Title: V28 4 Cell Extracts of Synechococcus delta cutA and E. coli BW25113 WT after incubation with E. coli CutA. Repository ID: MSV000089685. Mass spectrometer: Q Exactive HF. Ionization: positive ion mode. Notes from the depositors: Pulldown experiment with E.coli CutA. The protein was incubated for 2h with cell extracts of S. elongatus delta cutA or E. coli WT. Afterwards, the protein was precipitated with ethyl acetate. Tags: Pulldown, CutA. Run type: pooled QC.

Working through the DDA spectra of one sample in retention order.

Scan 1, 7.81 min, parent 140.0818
top [>50%] | 98.0716 [C4H8N3+], 122.0714 [C6H8N3+]
high [15-50%] | 58.0295 [C2H4NO+], 116.9720, 140.0816 [C6H10N3O+ (precursor)]
mid [4-15%] | 57.0453 [C2H5N2+], 57.9354, 71.0612 [C3H7N2+], 99.0554 [C4H7N2O+]
ID: Ion C6H10N3O+, likely [M+H]+ of C6H9N3O; structure open. Likely class: Organonitrogen compounds.
Possible structures for C6H9N3O [M+H]+ (probability): N-(1-methylpyrazol-4-yl)acetamide, CC(=O)Nc1cnn(C)c1: 7% | N-(2-methyl-1H-imidazol-5-yl)acetamide, CC(=O)Nc1cnc(C)[nH]1: 6% | something else: 87%

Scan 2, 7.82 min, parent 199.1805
top [>50%] | 74.0969 [C4H12N+]
high [15-50%] | 100.0761 [C5H10NO+], 199.1804 [C11H23N2O+ (precursor)]
mid [4-15%] | 72.0452 [C3H6NO+], 83.0860 [C6H11+]
low [<4%] | 53.0278
ID: Ion C11H23N2O+, likely [M+H]+ of C11H22N2O; structure open. Likely class: Organic carbonic acids and derivatives.
Possible structures for C11H22N2O [M+H]+ (probability): 3-cyclohexyl-1,1-diethylurea, CCN(CC)C(=O)NC1CCCCC1: 20% | something else: 80%

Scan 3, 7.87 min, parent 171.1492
top [>50%] | 72.0450 [C3H6NO+], 89.0714 [C3H9N2O+], 171.1491 [C9H19N2O+ (precursor)]
high [15-50%] | 83.0861 [C6H11+]
mid [4-15%] | 55.0548 [C4H7+], 58.0656 [C3H8N+]
low [<4%] | 93.0277, 100.1122, 114.0062
ID: Ion C9H19N2O+, likely [M+H]+ of C9H18N2O; structure open.
Possible structures for C9H18N2O [M+H]+ (probability): 3-Cyclohexyl-1,1-dimethylurea, CN(C)C(=O)NC1CCCCC1: 28% | something else: 72%

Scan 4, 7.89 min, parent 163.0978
top [>50%] | 54.0345 [C3H4N+], 81.0452 [C4H5N2+], 122.0713 [C6H8N3+], 163.0979 [C8H11N4+ (precursor)]
high [15-50%] | 140.0814
mid [4-15%] | 82.0530, 123.0786, 136.0868 [C7H10N3+]
ID: Composition C8H11N4+; not identified further.

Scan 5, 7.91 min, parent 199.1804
top [>50%] | 74.0970 [C4H12N+]
high [15-50%] | 100.0761 [C5H10NO+], 199.1799 [C11H23N2O+ (precursor)]
mid [4-15%] | 72.0446 [C3H6NO+], 83.0859 [C6H11+]
low [<4%] | 154.9714
ID: Ion C11H23N2O+, likely [M+H]+ of C11H22N2O; structure open. Likely class: Organic carbonic acids and derivatives.
Possible structures for C11H22N2O [M+H]+ (probability): 3-cyclohexyl-1,1-diethylurea, CCN(CC)C(=O)NC1CCCCC1: 20% | something else: 80%

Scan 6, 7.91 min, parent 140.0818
top [>50%] | 98.0716 [C4H8N3+], 116.9723, 122.0714 [C6H8N3+]
high [15-50%] | 58.0294 [C2H4NO+], 140.0815 [C6H10N3O+ (precursor)]
mid [4-15%] | 57.0452 [C2H5N2+], 57.9354, 61.0490, 71.0611 [C3H7N2+], 89.8711, 99.0556 [C4H7N2O+]
ID: Ion C6H10N3O+, likely [M+H]+ of C6H9N3O; structure open.

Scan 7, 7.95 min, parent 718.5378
top [>50%] | 577.5176
high [15-50%] | 55.0548 [C4H7+], 57.0705 [C4H9+], 67.0548 [C5H7+], 69.0704 [C5H9+], 71.0860 [C5H11+], 81.0704 [C6H9+], 83.0860 [C6H11+], 85.1016 [C6H13+], 95.0858 [C7H11+], 97.1015 [C7H13+], 109.1012 [C8H13+]
mid [4-15%] | 121.1013 [C9H13+], 123.1167 [C9H15+]
ID: PE 34:1, C39H76NO8P, [M+H]+; phosphatidylethanolamine by its class-specific fragments.

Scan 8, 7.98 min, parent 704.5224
top [>50%] | 563.5028
high [15-50%] | 55.0548 [C4H7+], 57.0706 [C4H9+], 67.0550 [C5H7+], 69.0705 [C5H9+], 71.0861 [C5H11+], 81.0703 [C6H9+], 83.0861 [C6H11+], 85.1017 [C6H13+], 95.0860 [C7H11+], 97.1016 [C7H13+], 109.1015 [C8H13+]
mid [4-15%] | 121.1010 [C9H13+], 135.1164 [C10H15+]
ID: Lipid: PE 33:1 (C38H74NO8P, [M+H]+). Sum composition; the individual chains are not resolved.

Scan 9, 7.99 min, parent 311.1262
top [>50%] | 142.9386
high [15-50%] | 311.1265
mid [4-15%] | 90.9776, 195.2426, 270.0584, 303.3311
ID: Not annotated.

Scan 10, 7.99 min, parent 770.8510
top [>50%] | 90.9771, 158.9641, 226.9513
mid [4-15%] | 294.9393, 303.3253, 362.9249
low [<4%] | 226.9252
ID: Unknown.

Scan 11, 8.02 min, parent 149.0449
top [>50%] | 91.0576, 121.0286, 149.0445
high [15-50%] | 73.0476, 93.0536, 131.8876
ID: No annotation.

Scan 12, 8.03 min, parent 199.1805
top [>50%] | 74.0970 [C4H12N+]
high [15-50%] | 100.0760 [C5H10NO+], 199.1805 [C11H23N2O+ (precursor)]
mid [4-15%] | 72.0448 [C3H6NO+], 83.0858 [C6H11+]
ID: Ion C11H23N2O+, likely [M+H]+ of C11H22N2O; structure open. Likely class: Organic carbonic acids and derivatives.
Possible structures for C11H22N2O [M+H]+ (probability): 3-cyclohexyl-1,1-diethylurea, CCN(CC)C(=O)NC1CCCCC1: 20% | something else: 80%

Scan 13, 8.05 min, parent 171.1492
top [>50%] | 72.0450 [C3H6NO+], 89.0714 [C3H9N2O+], 171.1491 [C9H19N2O+ (precursor)]
high [15-50%] | 83.0859 [C6H11+]
mid [4-15%] | 55.0549 [C4H7+]
low [<4%] | 121.9570, 148.9688
ID: Ion C9H19N2O+, likely [M+H]+ of C9H18N2O; structure open.
Possible structures for C9H18N2O [M+H]+ (probability): 3-Cyclohexyl-1,1-dimethylurea, CN(C)C(=O)NC1CCCCC1: 28% | something else: 72%

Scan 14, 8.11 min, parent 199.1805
top [>50%] | 74.0970 [C4H12N+]
high [15-50%] | 100.0760 [C5H10NO+], 199.1804 [C11H23N2O+ (precursor)]
mid [4-15%] | 72.0448 [C3H6NO+], 83.0860 [C6H11+]
ID: Ion C11H23N2O+, likely [M+H]+ of C11H22N2O; structure open. Likely class: Organic carbonic acids and derivatives.
Possible structures for C11H22N2O [M+H]+ (probability): 3-cyclohexyl-1,1-diethylurea, CCN(CC)C(=O)NC1CCCCC1: 20% | something else: 80%

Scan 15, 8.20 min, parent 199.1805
top [>50%] | 74.0970 [C4H12N+]
high [15-50%] | 100.0761 [C5H10NO+], 199.1804 [C11H23N2O+ (precursor)]
mid [4-15%] | 72.0451 [C3H6NO+], 83.0859 [C6H11+]
low [<4%] | 55.0549, 117.1023
ID: Ion C11H23N2O+, likely [M+H]+ of C11H22N2O; structure open. Likely class: Organic carbonic acids and derivatives.
Possible structures for C11H22N2O [M+H]+ (probability): 3-cyclohexyl-1,1-diethylurea, CCN(CC)C(=O)NC1CCCCC1: 20% | something else: 80%

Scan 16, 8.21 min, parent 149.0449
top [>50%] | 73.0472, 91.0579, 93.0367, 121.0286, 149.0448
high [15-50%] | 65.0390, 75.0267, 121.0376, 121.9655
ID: Unassigned.

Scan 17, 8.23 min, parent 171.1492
top [>50%] | 72.0450 [C3H6NO+], 89.0714 [C3H9N2O+], 171.1491 [C9H19N2O+ (precursor)]
high [15-50%] | 83.0860 [C6H11+]
mid [4-15%] | 55.0549 [C4H7+]
ID: Ion C9H19N2O+, likely [M+H]+ of C9H18N2O; structure open.
Possible structures for C9H18N2O [M+H]+ (probability): 3-Cyclohexyl-1,1-dimethylurea, CN(C)C(=O)NC1CCCCC1: 28% | something else: 72%

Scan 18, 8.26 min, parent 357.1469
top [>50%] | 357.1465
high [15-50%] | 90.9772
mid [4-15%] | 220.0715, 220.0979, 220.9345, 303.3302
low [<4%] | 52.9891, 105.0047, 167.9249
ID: Not annotated.

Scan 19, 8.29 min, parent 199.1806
top [>50%] | 74.0970 [C4H12N+]
high [15-50%] | 100.0760 [C5H10NO+], 199.1805 [C11H23N2O+ (precursor)]
mid [4-15%] | 72.0449 [C3H6NO+], 83.0861 [C6H11+]
low [<4%] | 55.0549, 84.9601
ID: Ion C11H23N2O+, likely [M+H]+ of C11H22N2O; structure open. Likely class: Organic carbonic acids and derivatives.
Possible structures for C11H22N2O [M+H]+ (probability): 3-cyclohexyl-1,1-diethylurea, CCN(CC)C(=O)NC1CCCCC1: 20% | something else: 80%

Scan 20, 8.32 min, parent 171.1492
top [>50%] | 72.0450 [C3H6NO+], 89.0714 [C3H9N2O+], 171.1491 [C9H19N2O+ (precursor)]
high [15-50%] | 83.0860 [C6H11+]
mid [4-15%] | 55.0549 [C4H7+], 148.9776
low [<4%] | 89.9401
ID: Ion C9H19N2O+, likely [M+H]+ of C9H18N2O; structure open.
Possible structures for C9H18N2O [M+H]+ (probability): 3-Cyclohexyl-1,1-dimethylurea, CN(C)C(=O)NC1CCCCC1: 28% | something else: 72%

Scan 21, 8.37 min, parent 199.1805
top [>50%] | 74.0970 [C4H12N+]
high [15-50%] | 100.0760 [C5H10NO+], 199.1806 [C11H23N2O+ (precursor)]
mid [4-15%] | 72.0450 [C3H6NO+], 83.0860 [C6H11+]
low [<4%] | 55.0551, 84.9602, 117.1023
ID: Ion C11H23N2O+, likely [M+H]+ of C11H22N2O; structure open. Likely class: Organic carbonic acids and derivatives.
Possible structures for C11H22N2O [M+H]+ (probability): 3-cyclohexyl-1,1-diethylurea, CCN(CC)C(=O)NC1CCCCC1: 20% | something else: 80%

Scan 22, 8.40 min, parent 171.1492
top [>50%] | 72.0450 [C3H6NO+], 89.0714 [C3H9N2O+], 171.1492 [C9H19N2O+ (precursor)]
high [15-50%] | 83.0861 [C6H11+]
mid [4-15%] | 55.0549 [C4H7+], 148.9770
low [<4%] | 125.9610, 130.9662
ID: Ion C9H19N2O+, likely [M+H]+ of C9H18N2O; structure open.
Possible structures for C9H18N2O [M+H]+ (probability): 3-Cyclohexyl-1,1-dimethylurea, CN(C)C(=O)NC1CCCCC1: 28% | something else: 72%

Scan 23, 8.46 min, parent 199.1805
top [>50%] | 74.0970 [C4H12N+]
high [15-50%] | 100.0761 [C5H10NO+], 199.1807 [C11H23N2O+ (precursor)]
mid [4-15%] | 72.0451 [C3H6NO+], 83.0862 [C6H11+]
ID: Ion C11H23N2O+, likely [M+H]+ of C11H22N2O; structure open. Likely class: Organic carbonic acids and derivatives.
Possible structures for C11H22N2O [M+H]+ (probability): 3-cyclohexyl-1,1-diethylurea, CCN(CC)C(=O)NC1CCCCC1: 20% | something else: 80%

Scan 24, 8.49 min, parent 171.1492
top [>50%] | 72.0450 [C3H6NO+], 89.0714 [C3H9N2O+], 171.1491 [C9H19N2O+ (precursor)]
high [15-50%] | 83.0860 [C6H11+]
mid [4-15%] | 55.0549 [C4H7+], 148.9769
low [<4%] | 89.9402, 107.9507, 125.9607, 130.9666
ID: Ion C9H19N2O+, likely [M+H]+ of C9H18N2O; structure open.
Possible structures for C9H18N2O [M+H]+ (probability): 3-Cyclohexyl-1,1-dimethylurea, CN(C)C(=O)NC1CCCCC1: 28% | something else: 72%

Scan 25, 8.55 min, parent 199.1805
top [>50%] | 74.0970 [C4H12N+]
high [15-50%] | 100.0760 [C5H10NO+], 199.1803 [C11H23N2O+ (precursor)]
mid [4-15%] | 72.0450 [C3H6NO+], 83.0860 [C6H11+]
low [<4%] | 194.9442
ID: Ion C11H23N2O+, likely [M+H]+ of C11H22N2O; structure open. Likely class: Organic carbonic acids and derivatives.
Possible structures for C11H22N2O [M+H]+ (probability): 3-cyclohexyl-1,1-diethylurea, CCN(CC)C(=O)NC1CCCCC1: 20% | something else: 80%

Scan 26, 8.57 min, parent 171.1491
top [>50%] | 72.0450 [C3H6NO+], 89.0714 [C3H9N2O+], 171.1491 [C9H19N2O+ (precursor)]
high [15-50%] | 83.0860 [C6H11+]
mid [4-15%] | 55.0549 [C4H7+], 148.9772
low [<4%] | 125.9611, 130.9661
ID: Ion C9H19N2O+, likely [M+H]+ of C9H18N2O; structure open.
Possible structures for C9H18N2O [M+H]+ (probability): 3-Cyclohexyl-1,1-dimethylurea, CN(C)C(=O)NC1CCCCC1: 28% | something else: 72%

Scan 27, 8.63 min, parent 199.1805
top [>50%] | 74.0970 [C4H12N+]
high [15-50%] | 100.0760 [C5H10NO+], 199.1805 [C11H23N2O+ (precursor)]
mid [4-15%] | 72.0451 [C3H6NO+], 83.0859 [C6H11+]
low [<4%] | 117.1025
ID: Ion C11H23N2O+, likely [M+H]+ of C11H22N2O; structure open. Likely class: Organic carbonic acids and derivatives.
Possible structures for C11H22N2O [M+H]+ (probability): 3-cyclohexyl-1,1-diethylurea, CCN(CC)C(=O)NC1CCCCC1: 20% | something else: 80%

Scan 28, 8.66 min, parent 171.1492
top [>50%] | 72.0450 [C3H6NO+], 89.0714 [C3H9N2O+], 171.1491 [C9H19N2O+ (precursor)]
high [15-50%] | 83.0860 [C6H11+]
mid [4-15%] | 55.0549 [C4H7+], 148.9770
low [<4%] | 100.1123
ID: Ion C9H19N2O+, likely [M+H]+ of C9H18N2O; structure open.
Possible structures for C9H18N2O [M+H]+ (probability): 3-Cyclohexyl-1,1-dimethylurea, CN(C)C(=O)NC1CCCCC1: 28% | something else: 72%

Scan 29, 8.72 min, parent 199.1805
top [>50%] | 74.0970 [C4H12N+]
high [15-50%] | 100.0760 [C5H10NO+], 199.1805 [C11H23N2O+ (precursor)]
mid [4-15%] | 72.0449 [C3H6NO+], 83.0861 [C6H11+]
low [<4%] | 117.1028
ID: Ion C11H23N2O+, likely [M+H]+ of C11H22N2O; structure open. Likely class: Organic carbonic acids and derivatives.
Possible structures for C11H22N2O [M+H]+ (probability): 3-cyclohexyl-1,1-diethylurea, CCN(CC)C(=O)NC1CCCCC1: 20% | something else: 80%

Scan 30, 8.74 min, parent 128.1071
top [>50%] | 72.0813 [C4H10N+], 128.1071 [C7H14NO+ (precursor)]
high [15-50%] | 55.0549 [C4H7+], 58.0294 [C2H4NO+], 60.0451 [C2H6NO+], 83.0859 [C6H11+]
mid [4-15%] | 55.9351, 57.0705 [C4H9+], 58.0658 [C3H8N+], 69.0704 [C5H9+], 72.0449 [C3H6NO+], 86.0966 [C5H12N+], 111.0917
ID: Composition C7H14NO+; not identified further.

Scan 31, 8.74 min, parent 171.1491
top [>50%] | 72.0450 [C3H6NO+], 89.0714 [C3H9N2O+], 171.1491 [C9H19N2O+ (precursor)]
high [15-50%] | 83.0860 [C6H11+]
mid [4-15%] | 55.0549 [C4H7+], 148.9771
ID: Ion C9H19N2O+, likely [M+H]+ of C9H18N2O; structure open.
Possible structures for C9H18N2O [M+H]+ (probability): 3-Cyclohexyl-1,1-dimethylurea, CN(C)C(=O)NC1CCCCC1: 28% | something else: 72%

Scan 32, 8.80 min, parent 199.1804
top [>50%] | 74.0970 [C4H12N+]
high [15-50%] | 100.0760 [C5H10NO+], 199.1804 [C11H23N2O+ (precursor)]
mid [4-15%] | 72.0450 [C3H6NO+], 83.0860 [C6H11+]
low [<4%] | 194.9433
ID: Ion C11H23N2O+, likely [M+H]+ of C11H22N2O; structure open. Likely class: Organic carbonic acids and derivatives.
Possible structures for C11H22N2O [M+H]+ (probability): 3-cyclohexyl-1,1-diethylurea, CCN(CC)C(=O)NC1CCCCC1: 20% | something else: 80%

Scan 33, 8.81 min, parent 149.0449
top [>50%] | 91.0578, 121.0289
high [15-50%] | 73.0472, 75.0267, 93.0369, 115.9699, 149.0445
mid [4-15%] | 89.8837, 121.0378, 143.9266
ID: Unknown.
